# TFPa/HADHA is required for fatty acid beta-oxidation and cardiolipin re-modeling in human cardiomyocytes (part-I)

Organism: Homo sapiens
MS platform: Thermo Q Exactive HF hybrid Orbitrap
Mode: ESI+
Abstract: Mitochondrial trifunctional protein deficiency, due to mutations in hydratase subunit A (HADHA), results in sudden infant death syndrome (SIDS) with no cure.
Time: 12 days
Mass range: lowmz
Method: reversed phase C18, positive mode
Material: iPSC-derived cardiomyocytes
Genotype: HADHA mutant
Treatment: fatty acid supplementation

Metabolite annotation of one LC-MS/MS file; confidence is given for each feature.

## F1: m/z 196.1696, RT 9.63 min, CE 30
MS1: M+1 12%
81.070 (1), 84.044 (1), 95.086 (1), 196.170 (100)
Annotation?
The ion is C12H22NO+.
Peak formulas, by exact mass: 81.070 C6H9+; 84.044 C4H6NO+; 95.086 C7H11+; 196.170 precursor

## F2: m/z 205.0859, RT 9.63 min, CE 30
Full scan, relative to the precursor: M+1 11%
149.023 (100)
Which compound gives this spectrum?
The ion is C12H13O3+.
Peak formulas, by exact mass: 149.023 C8H5O3+ loss of C4H8

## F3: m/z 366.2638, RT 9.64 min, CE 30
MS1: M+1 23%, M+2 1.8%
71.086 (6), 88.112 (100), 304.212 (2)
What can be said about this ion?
The ion is C21H36NO4+.
Peak formulas, by exact mass: 71.086 C5H11+; 88.112 C5H14N+

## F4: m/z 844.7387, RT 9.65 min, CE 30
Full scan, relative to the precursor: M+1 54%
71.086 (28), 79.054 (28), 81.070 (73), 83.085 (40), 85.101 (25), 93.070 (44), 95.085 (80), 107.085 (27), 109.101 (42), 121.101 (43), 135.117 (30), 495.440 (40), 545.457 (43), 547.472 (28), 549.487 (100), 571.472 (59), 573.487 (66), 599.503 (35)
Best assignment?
Level 3: TG 50:4 | C53H94O6 | [M+NH4]+. Only the total of carbons and double bonds is known.
Peak formulas, by exact mass: 71.086 C5H11+; 79.054 C6H7+; 81.070 C6H9+; 83.085 C6H11+; 85.101 C6H13+; 93.070 C7H9+; 95.085 C7H11+; 107.085 C8H11+; 109.101 C8H13+; 121.101 C9H13+; 135.117 C10H15+; 495.440 C31H59O4+; 545.457 C35H61O4+; 547.472 C35H63O4+; 549.487 C35H65O4+; 571.472 C37H63O4+; 573.487 C37H65O4+; 599.503 C39H67O4+

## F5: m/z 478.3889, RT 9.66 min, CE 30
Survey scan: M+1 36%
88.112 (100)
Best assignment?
The ion is C29H52NO4+. Likely class: Steroids and steroid derivatives.
Peak formulas, by exact mass: 88.112 C5H14N+

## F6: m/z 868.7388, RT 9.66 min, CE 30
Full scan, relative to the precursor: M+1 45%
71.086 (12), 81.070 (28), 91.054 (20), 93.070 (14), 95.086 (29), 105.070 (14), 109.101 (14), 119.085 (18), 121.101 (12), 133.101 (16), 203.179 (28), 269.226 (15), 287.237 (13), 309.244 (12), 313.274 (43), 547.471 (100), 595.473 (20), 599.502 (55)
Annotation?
triacylglycerol; TG 52:6; C55H94O6; [M+NH4]+.
Peak formulas, by exact mass: 71.086 C5H11+; 81.070 C6H9+; 91.054 C7H7+; 93.070 C7H9+; 95.086 C7H11+; 105.070 C8H9+; 109.101 C8H13+; 119.085 C9H11+; 121.101 C9H13+; 133.101 C10H13+; 203.179 C15H23+; 269.226 C20H29+; 287.237 C20H31O+; 309.244 C22H31N+•; 313.274 C19H37O3+; 547.471 C35H63O4+; 595.473 C39H63O4+; 599.502 C39H67O4+

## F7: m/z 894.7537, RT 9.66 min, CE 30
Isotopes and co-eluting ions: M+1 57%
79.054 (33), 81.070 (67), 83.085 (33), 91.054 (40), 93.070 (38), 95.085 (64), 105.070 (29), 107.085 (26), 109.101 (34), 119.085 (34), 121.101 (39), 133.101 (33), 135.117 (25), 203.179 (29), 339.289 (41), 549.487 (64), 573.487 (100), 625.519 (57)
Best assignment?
Lipid: TG 54:7 (C57H96O6, [M+NH4]+). Only the total of carbons and double bonds is known.
Peak formulas, by exact mass: 79.054 C6H7+; 81.070 C6H9+; 83.085 C6H11+; 91.054 C7H7+; 93.070 C7H9+; 95.085 C7H11+; 105.070 C8H9+; 107.085 C8H11+; 109.101 C8H13+; 119.085 C9H11+; 121.101 C9H13+; 133.101 C10H13+; 135.117 C10H15+; 203.179 C15H23+; 339.289 C21H39O3+; 549.487 C35H65O4+; 573.487 C37H65O4+; 625.519 C41H69O4+

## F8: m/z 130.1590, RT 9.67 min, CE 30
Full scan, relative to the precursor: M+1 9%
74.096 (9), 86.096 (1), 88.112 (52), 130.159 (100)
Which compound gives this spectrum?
The ion is C8H20N+. Likely class: Organonitrogen compounds.
Peak formulas, by exact mass: 74.096 C4H12N+ loss of C4H8; 88.112 C5H14N+ loss of C3H6; 130.159 precursor
